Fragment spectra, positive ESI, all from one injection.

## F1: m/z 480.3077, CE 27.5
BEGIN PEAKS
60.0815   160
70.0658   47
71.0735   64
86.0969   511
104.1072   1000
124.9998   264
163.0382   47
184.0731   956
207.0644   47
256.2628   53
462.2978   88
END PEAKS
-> [M+H]+ of LPC 15:1, C23H46NO7P (rule-based lipid annotation).

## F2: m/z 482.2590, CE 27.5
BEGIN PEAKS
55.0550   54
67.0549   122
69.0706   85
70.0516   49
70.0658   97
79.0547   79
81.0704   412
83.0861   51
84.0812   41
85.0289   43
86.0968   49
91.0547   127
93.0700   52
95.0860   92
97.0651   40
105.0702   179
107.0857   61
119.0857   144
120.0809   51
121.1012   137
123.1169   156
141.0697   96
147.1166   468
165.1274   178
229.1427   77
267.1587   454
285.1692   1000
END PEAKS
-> Likely formula C21H36O11 ([M+NH4]+, ion C21H40NO11+).

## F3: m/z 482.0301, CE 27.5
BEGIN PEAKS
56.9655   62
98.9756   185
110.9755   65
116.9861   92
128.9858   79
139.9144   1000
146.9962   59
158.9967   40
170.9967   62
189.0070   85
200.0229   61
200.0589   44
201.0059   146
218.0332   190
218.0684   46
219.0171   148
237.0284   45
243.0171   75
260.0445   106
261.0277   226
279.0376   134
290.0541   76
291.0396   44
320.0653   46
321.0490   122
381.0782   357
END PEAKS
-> No confident match or formula.

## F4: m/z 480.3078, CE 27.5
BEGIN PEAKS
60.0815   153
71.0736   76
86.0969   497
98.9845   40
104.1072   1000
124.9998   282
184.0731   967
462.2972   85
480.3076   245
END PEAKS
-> LPC 15:1, C23H46NO7P, [M+H]+; lysophosphatidylcholine by its class-specific fragments.

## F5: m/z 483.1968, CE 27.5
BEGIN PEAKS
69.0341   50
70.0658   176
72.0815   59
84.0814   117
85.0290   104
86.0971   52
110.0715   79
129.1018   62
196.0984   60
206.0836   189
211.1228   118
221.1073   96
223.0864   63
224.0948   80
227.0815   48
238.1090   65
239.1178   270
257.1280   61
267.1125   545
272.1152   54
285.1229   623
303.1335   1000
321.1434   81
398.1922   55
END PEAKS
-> Likely formula C22H30N2O10 ([M+H]+, ion C22H31N2O10+).

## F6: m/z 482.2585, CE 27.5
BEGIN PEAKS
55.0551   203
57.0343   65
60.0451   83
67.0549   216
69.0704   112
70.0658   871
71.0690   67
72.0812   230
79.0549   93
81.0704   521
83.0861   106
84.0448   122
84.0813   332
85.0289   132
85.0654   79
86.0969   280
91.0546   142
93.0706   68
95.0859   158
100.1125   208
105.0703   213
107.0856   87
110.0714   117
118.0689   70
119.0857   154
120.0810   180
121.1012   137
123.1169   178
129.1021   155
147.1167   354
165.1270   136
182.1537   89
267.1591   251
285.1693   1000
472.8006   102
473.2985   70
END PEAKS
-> The ion is C21H40NO11+.

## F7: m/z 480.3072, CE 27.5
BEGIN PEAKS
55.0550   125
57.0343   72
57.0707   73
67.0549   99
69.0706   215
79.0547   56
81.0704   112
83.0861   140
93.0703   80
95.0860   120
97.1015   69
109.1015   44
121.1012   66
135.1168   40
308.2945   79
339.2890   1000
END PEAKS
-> LPE 18:1, C23H46NO7P, [M+H]+; lysophosphatidylethanolamine by its class-specific fragments.

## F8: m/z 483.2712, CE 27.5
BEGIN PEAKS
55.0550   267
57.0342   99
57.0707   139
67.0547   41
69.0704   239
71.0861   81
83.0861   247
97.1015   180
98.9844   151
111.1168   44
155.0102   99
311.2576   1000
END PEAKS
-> Likely formula C22H43O9P ([M+H]+, ion C22H44O9P+). Likely class: Glycerophospholipids.

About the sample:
Organism listed for the study: Polygonatum cyrtonema
Acquired on: Q Exactive
Data set: Reference metabolome of Polygonatum cyrtonema, several tissues, redundant spectra removed
